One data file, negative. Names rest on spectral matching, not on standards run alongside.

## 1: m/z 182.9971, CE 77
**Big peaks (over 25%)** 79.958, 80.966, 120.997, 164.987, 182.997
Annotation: The ion is C4H7O6S-. Observed at 12.5 min.
Fragment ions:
  m/z 182.997 C4H7O6S- (precursor)
  m/z 164.987 C4H5O5S-
  m/z 120.997 C3H5O3S-
  m/z 80.966 HO3S-

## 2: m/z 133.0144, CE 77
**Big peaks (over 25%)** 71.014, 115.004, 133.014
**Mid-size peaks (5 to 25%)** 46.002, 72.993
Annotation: The ion is C4H5O5-. Observed at 12.5 min.
Fragment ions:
  m/z 133.014 C4H5O5- (precursor)
  m/z 115.004 C4H3O4-
  m/z 72.993 C2HO3-
  m/z 71.014 C3H3O2-

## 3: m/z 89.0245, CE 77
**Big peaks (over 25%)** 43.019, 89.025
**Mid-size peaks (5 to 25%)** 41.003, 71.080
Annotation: The ion is C3H5O3-. Observed at 12.6 min.
Fragment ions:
  m/z 89.025 C3H5O3- (precursor)
  m/z 43.019 C2H3O-
  m/z 41.003 C2HO-

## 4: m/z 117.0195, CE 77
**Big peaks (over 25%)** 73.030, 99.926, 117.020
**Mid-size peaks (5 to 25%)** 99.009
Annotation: The ion is C4H5O4-. Observed at 12.6 min.
Fragment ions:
  m/z 117.020 C4H5O4- (precursor)
  m/z 99.009 C4H3O3-
  m/z 73.030 C3H5O2-

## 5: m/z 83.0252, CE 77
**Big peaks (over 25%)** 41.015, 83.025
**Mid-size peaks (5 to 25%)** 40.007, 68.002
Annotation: Likely formula C3H4N2O ([M-H]-, ion C3H3N2O-). Observed at 12.6 min.
Structure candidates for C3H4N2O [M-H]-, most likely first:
  N-cyanoacetamide, CC(=O)NC#N 0.43
  none of these 0.57
Fragment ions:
  m/z 83.025 C3H3N2O- (precursor)
  m/z 68.002 C2N2O-•

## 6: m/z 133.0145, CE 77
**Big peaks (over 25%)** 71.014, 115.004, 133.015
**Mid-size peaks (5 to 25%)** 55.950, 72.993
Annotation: The ion is C4H5O5-. Observed at 12.6 min.
Fragment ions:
  m/z 133.015 C4H5O5- (precursor)
  m/z 115.004 C4H3O4-
  m/z 72.993 C2HO3-
  m/z 71.014 C3H3O2-

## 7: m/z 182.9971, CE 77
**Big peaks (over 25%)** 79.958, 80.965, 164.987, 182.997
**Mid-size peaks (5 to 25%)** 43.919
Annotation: The ion is C4H7O6S-. Observed at 12.6 min.
Fragment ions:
  m/z 182.997 C4H7O6S- (precursor)
  m/z 164.987 C4H5O5S-
  m/z 80.965 HO3S-

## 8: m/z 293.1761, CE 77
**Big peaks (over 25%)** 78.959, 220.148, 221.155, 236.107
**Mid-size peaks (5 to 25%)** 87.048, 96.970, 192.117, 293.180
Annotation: No annotation. Observed at 12.6 min.

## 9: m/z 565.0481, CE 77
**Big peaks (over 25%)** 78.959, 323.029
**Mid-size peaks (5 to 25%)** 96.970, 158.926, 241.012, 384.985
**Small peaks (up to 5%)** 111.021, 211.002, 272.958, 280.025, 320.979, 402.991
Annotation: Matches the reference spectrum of Uridine diphosphate glucose. Formula C15H24N2O17P2, ion [M-H]-, structure O=c1ccn(C2OC(COP(=O)(O)OP(=O)(O)OC3OC(CO)C(O)C(O)C3O)C(O)C2O)c(=O)[nH]1. Stereochemistry is not determined. Belongs to Pyrimidine nucleotides. Observed at 12.6 min.
Fragment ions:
  m/z 384.985 C9H11N2O11P2-
  m/z 323.029 C9H12N2O9P-
  m/z 320.979 C6H11O11P2-
  m/z 241.012 C6H10O8P-
  m/z 211.002 C5H8O7P-
  m/z 111.021 C4H3N2O2-
  m/z 96.970 H2O4P-
  m/z 78.959 O3P-

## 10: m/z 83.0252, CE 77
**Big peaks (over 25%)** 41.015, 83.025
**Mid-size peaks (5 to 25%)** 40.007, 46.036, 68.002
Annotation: Likely formula C3H4N2O ([M-H]-, ion C3H3N2O-). Observed at 12.6 min.
Structure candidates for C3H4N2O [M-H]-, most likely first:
  N-cyanoacetamide, CC(=O)NC#N 0.43
  none of these 0.57
Fragment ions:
  m/z 83.025 C3H3N2O- (precursor)
  m/z 68.002 C2N2O-•

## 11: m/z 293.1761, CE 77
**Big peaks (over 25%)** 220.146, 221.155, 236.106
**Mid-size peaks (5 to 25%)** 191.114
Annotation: Likely formula C17H26O4 ([M-H]-, ion C17H25O4-). Observed at 12.7 min.
Structure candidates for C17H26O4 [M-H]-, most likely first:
  CC(C)(C)C1=CC(O)(CCC(=O)O)C=C(C(C)(C)C)C1=O 0.36
  CCOC(=O)C1=CC(O)(C(C)(C)C)C(=O)C(C(C)(C)C)=C1 0.04
  (3,5-ditert-butyl-4-hydroxyphenyl) 3-hydroxypropanoate, CC(C)(C)c1cc(OC(=O)CCO)cc(C(C)(C)C)c1O 0.04
  none of these 0.56
Fragment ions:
  m/z 236.106 C13H16O4-•
  m/z 221.155 C14H21O2-

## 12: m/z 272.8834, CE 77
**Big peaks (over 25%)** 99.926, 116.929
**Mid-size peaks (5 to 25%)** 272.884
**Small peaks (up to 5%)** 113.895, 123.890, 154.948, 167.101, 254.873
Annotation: Unknown. Observed at 12.7 min.

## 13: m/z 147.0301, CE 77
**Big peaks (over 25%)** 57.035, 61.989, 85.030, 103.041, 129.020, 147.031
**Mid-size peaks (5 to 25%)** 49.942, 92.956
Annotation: Tentative: 2-Hydroxyglutaric acid (C5H8O5, [M-H]-), O=C(O)CCC(O)C(=O)O, or a close isomer. Belongs to Hydroxy acids and derivatives. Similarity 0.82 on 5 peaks. Observed at 12.7 min.
Fragment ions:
  m/z 147.031 C5H7O5- (precursor)
  m/z 129.020 C5H5O4-
  m/z 103.041 C4H7O3-
  m/z 85.030 C4H5O2-
  m/z 57.035 C3H5O-

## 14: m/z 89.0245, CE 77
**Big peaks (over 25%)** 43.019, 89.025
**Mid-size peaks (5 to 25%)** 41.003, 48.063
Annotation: The ion is C3H5O3-. Observed at 12.7 min.
Fragment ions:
  m/z 89.025 C3H5O3- (precursor)
  m/z 43.019 C2H3O-
  m/z 41.003 C2HO-

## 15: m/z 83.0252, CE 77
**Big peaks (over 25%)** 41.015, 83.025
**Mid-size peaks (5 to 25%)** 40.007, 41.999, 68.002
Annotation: Likely formula C3H4N2O ([M-H]-, ion C3H3N2O-). Observed at 12.7 min.
Structure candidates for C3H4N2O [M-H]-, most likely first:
  N-cyanoacetamide, CC(=O)NC#N 0.43
  none of these 0.57
Fragment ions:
  m/z 83.025 C3H3N2O- (precursor)
  m/z 68.002 C2N2O-•
  m/z 41.999 CNO-

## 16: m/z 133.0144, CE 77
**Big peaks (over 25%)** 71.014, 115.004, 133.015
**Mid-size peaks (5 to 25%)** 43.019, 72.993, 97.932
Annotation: The ion is C4H5O5-. Observed at 12.7 min.
Fragment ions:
  m/z 133.015 C4H5O5- (precursor)
  m/z 115.004 C4H3O4-
  m/z 72.993 C2HO3-
  m/z 71.014 C3H3O2-
  m/z 43.019 C2H3O-

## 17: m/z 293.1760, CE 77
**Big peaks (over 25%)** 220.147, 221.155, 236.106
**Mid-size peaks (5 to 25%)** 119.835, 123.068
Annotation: Likely formula C17H26O4 ([M-H]-, ion C17H25O4-). Observed at 12.7 min.
Structure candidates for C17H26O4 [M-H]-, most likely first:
  CC(C)(C)C1=CC(O)(CCC(=O)O)C=C(C(C)(C)C)C1=O 0.36
  CCOC(=O)C1=CC(O)(C(C)(C)C)C(=O)C(C(C)(C)C)=C1 0.04
  (3,5-ditert-butyl-4-hydroxyphenyl) 3-hydroxypropanoate, CC(C)(C)c1cc(OC(=O)CCO)cc(C(C)(C)C)c1O 0.04
  none of these 0.56
Fragment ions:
  m/z 236.106 C13H16O4-•
  m/z 221.155 C14H21O2-
  m/z 220.147 C14H20O2-•

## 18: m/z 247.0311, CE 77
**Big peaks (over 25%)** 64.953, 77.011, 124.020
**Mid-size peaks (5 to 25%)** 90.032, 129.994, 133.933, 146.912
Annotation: Not annotated. Observed at 12.7 min.

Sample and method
Organism or sample type: Escherichia coli
Mass spectrometer: Thermo Orbitrap Exploris 240
Material: bacterial cell pellet
Strain: clinical isolate
Time: 4 h
Dose: 4x MIC
Dataset: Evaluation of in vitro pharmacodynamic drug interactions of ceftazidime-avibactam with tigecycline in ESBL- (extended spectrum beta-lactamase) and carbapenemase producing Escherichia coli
